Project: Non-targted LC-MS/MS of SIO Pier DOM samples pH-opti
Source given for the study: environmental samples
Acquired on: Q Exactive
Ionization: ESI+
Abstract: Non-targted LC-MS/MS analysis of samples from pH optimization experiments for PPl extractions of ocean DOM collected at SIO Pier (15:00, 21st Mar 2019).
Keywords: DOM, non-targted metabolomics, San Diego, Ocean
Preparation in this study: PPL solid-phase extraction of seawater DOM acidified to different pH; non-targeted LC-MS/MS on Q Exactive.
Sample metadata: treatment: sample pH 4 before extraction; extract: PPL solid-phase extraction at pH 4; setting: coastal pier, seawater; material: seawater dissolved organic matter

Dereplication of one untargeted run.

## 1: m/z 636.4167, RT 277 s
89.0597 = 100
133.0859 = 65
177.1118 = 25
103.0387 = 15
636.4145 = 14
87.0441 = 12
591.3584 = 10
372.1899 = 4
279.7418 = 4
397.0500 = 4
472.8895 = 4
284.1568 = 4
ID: Ion C28H62NO14+, likely [M+NH4]+ of C28H58O14; structure open. Likely class: Organooxygen compounds. Confidence 0.92.
Fragment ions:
m/z 636.4145 C28H62NO14+ precursor
m/z 591.3584 C26H55O14+
m/z 177.1118 C8H17O4+
m/z 133.0859 C6H13O3+
m/z 103.0387 C4H7O3+
m/z 89.0597 C4H9O2+
m/z 87.0441 C4H7O2+
Ranked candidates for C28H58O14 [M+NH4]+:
CCOCCOCCOCCOCCOCCOCCOCCOCCOCCOCCOCCOCCOCCO 19%
OCCOCCOCCOCCOCCOCCOCCCCOCCOCCOCCOCCOCCOCCO (in silico) 13%
not listed 68%

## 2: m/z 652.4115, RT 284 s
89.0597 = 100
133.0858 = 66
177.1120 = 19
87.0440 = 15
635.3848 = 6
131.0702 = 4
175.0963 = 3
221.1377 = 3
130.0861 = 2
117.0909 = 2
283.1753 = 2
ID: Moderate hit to HO-PEG14-OH, OCCOCCOCCOCCOCCOCCOCCOCCOCCOCCOCCOCCOCCOCCO; C28H58O15 as [M+NH4]+. The formula is firmer than the structure.
Fragment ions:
m/z 635.3848 C28H59O15+
m/z 221.1377 C10H21O5+
m/z 177.1120 C8H17O4+
m/z 175.0963 C8H15O4+
m/z 133.0858 C6H13O3+
m/z 131.0702 C6H11O3+
m/z 117.0909 C6H13O2+
m/z 89.0597 C4H9O2+
m/z 87.0440 C4H7O2+

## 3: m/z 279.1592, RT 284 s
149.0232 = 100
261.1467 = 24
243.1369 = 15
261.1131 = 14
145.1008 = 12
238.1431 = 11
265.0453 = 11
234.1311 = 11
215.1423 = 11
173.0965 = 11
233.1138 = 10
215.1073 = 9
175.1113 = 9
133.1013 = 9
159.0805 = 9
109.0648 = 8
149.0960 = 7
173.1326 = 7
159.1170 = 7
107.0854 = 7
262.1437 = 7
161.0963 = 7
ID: The ion is C16H23O4+. Confidence 1.00.
Fragment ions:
m/z 243.1369 C16H19O2+
m/z 215.1423 C15H19O+
m/z 215.1073 C14H15O2+
m/z 175.1113 C12H15O+
m/z 173.1326 C13H17+
m/z 173.0965 C12H13O+
m/z 161.0963 C11H13O+
m/z 159.1170 C12H15+
m/z 159.0805 C11H11O+
m/z 149.0960 C10H13O+
m/z 149.0232 C8H5O3+
m/z 145.1008 C11H13+
m/z 133.1013 C10H13+
m/z 109.0648 C7H9O+
m/z 107.0854 C8H11+

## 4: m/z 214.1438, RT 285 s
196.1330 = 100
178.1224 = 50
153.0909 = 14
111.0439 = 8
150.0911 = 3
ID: Ion C11H20NO3+, likely [M+H]+ of C11H19NO3; structure open. Confidence 0.92.
Fragment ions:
m/z 196.1330 C11H18NO2+
m/z 178.1224 C11H16NO+
m/z 153.0909 C9H13O2+
m/z 111.0439 C6H7O2+

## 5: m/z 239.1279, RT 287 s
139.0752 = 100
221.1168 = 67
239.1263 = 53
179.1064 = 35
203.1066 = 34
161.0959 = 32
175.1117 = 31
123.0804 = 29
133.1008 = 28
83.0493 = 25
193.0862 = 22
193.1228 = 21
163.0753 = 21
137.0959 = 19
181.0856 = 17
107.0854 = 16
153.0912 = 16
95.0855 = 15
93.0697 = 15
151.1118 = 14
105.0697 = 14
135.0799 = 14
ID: Ion C13H19O4+, likely [M+H]+ of C13H18O4; structure open. Confidence 0.92.
Fragment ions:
m/z 239.1263 C13H19O4+ precursor
m/z 221.1168 C13H17O3+
m/z 203.1066 C13H15O2+
m/z 193.1228 C12H17O2+
m/z 193.0862 C11H13O3+
m/z 181.0856 C10H13O3+
m/z 179.1064 C11H15O2+
m/z 175.1117 C12H15O+
m/z 163.0753 C10H11O2+
m/z 161.0959 C11H13O+
m/z 153.0912 C9H13O2+
m/z 151.1118 C10H15O+
m/z 139.0752 C8H11O2+
m/z 137.0959 C9H13O+
m/z 135.0799 C9H11O+
m/z 133.1008 C10H13+
m/z 123.0804 C8H11O+
m/z 107.0854 C8H11+
m/z 105.0697 C8H9+
m/z 95.0855 C7H11+
m/z 93.0697 C7H9+
m/z 83.0493 C5H7O+

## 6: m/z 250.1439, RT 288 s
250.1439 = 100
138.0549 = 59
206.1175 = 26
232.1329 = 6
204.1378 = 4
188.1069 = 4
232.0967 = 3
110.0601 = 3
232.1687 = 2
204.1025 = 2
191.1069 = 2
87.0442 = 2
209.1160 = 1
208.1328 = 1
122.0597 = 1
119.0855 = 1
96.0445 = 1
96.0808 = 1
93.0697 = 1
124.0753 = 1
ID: The ion is C14H20NO3+. Confidence 0.99.
Fragment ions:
m/z 250.1439 C14H20NO3+ precursor
m/z 232.1329 C14H18NO2+
m/z 206.1175 C12H16NO2+
m/z 204.1378 C13H18NO+
m/z 188.1069 C12H14NO+
m/z 138.0549 C7H8NO2+
m/z 110.0601 C6H8NO+

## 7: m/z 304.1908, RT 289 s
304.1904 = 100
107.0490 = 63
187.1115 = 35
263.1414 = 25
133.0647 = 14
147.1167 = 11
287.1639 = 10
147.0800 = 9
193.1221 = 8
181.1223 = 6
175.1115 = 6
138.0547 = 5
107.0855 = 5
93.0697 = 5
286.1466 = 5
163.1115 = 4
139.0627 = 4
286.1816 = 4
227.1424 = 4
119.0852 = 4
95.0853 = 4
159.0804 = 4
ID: The ion is C18H26NO3+. Confidence 0.99.
Fragment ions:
m/z 304.1904 C18H26NO3+ precursor
m/z 287.1639 C18H23O3+
m/z 227.1424 C16H19O+
m/z 193.1221 C12H17O2+
m/z 187.1115 C13H15O+
m/z 181.1223 C11H17O2+
m/z 175.1115 C12H15O+
m/z 163.1115 C11H15O+
m/z 159.0804 C11H11O+
m/z 147.1167 C11H15+
m/z 147.0800 C10H11O+
m/z 138.0547 C7H8NO2+
m/z 133.0647 C9H9O+
m/z 119.0852 C9H11+
m/z 107.0855 C8H11+
m/z 107.0490 C7H7O+
m/z 95.0853 C7H11+
m/z 93.0697 C7H9+

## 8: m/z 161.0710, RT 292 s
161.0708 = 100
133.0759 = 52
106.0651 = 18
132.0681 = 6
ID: Ion C9H9N2O+, likely [M+H]+ of C9H8N2O; structure open. Confidence 1.00.
Fragment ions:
m/z 161.0708 C9H9N2O+ precursor
m/z 133.0759 C8H9N2+
m/z 132.0681 C8H8N2+•
m/z 106.0651 C7H8N+
Ranked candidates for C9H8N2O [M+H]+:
N-(1H-indol-3-yl)formamide, O=CNc1c[nH]c2ccccc12 20%
4-(1,3-oxazol-5-yl)aniline, Nc1ccc(-c2cnco2)cc1 4%
not listed 76%

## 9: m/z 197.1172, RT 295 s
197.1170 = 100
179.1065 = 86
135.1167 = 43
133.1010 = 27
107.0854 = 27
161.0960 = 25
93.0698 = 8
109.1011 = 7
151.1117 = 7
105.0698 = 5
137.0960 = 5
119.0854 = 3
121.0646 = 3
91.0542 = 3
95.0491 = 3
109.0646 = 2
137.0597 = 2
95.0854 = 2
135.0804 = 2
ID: Putatively Loliolide (C11H16O3, [M+H]+): CC1(C)CC(O)CC2(C)OC(=O)C=C12. Class: Organoheterocyclic compounds > Benzofurans.
Fragment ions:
m/z 197.1170 C11H17O3+ precursor
m/z 179.1065 C11H15O2+
m/z 161.0960 C11H13O+
m/z 151.1117 C10H15O+
m/z 137.0960 C9H13O+
m/z 137.0597 C8H9O2+
m/z 135.1167 C10H15+
m/z 135.0804 C9H11O+
m/z 133.1010 C10H13+
m/z 121.0646 C8H9O+
m/z 119.0854 C9H11+
m/z 109.1011 C8H13+
m/z 109.0646 C7H9O+
m/z 107.0854 C8H11+
m/z 105.0698 C8H9+
m/z 95.0854 C7H11+
m/z 95.0491 C6H7O+
m/z 93.0698 C7H9+
m/z 91.0542 C7H7+

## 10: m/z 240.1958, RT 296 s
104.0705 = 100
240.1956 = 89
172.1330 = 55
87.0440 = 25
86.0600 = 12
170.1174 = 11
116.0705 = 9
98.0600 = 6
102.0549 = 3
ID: The ion is C14H26NO2+. Confidence 1.00.
Fragment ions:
m/z 240.1956 C14H26NO2+ precursor
m/z 172.1330 C9H18NO2+
m/z 170.1174 C9H16NO2+
m/z 116.0705 C5H10NO2+
m/z 104.0705 C4H10NO2+
m/z 98.0600 C5H8NO+
m/z 87.0440 C4H7O2+
m/z 86.0600 C4H8NO+

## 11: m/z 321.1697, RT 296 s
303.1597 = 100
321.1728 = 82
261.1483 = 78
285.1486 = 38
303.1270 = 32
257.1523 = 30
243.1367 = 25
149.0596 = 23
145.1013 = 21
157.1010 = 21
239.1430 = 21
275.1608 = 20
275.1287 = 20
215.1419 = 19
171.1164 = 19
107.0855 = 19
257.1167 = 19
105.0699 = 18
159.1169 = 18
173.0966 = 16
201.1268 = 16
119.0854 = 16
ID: No confident match or formula.

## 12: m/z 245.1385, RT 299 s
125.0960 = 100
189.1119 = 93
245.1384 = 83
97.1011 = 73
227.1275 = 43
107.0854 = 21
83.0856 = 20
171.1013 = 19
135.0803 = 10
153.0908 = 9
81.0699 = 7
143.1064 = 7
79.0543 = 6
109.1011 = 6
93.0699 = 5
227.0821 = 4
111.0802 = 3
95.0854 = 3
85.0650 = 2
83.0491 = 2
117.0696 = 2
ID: The ion is C12H21O5+. Confidence 0.98.
Fragment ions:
m/z 245.1384 C12H21O5+ precursor
m/z 227.1275 C12H19O4+
m/z 189.1119 C9H17O4+
m/z 171.1013 C9H15O3+
m/z 153.0908 C9H13O2+
m/z 143.1064 C8H15O2+
m/z 135.0803 C9H11O+
m/z 125.0960 C8H13O+
m/z 109.1011 C8H13+
m/z 107.0854 C8H11+
m/z 97.1011 C7H13+
m/z 93.0699 C7H9+
m/z 83.0856 C6H11+
m/z 81.0699 C6H9+
m/z 79.0543 C6H7+
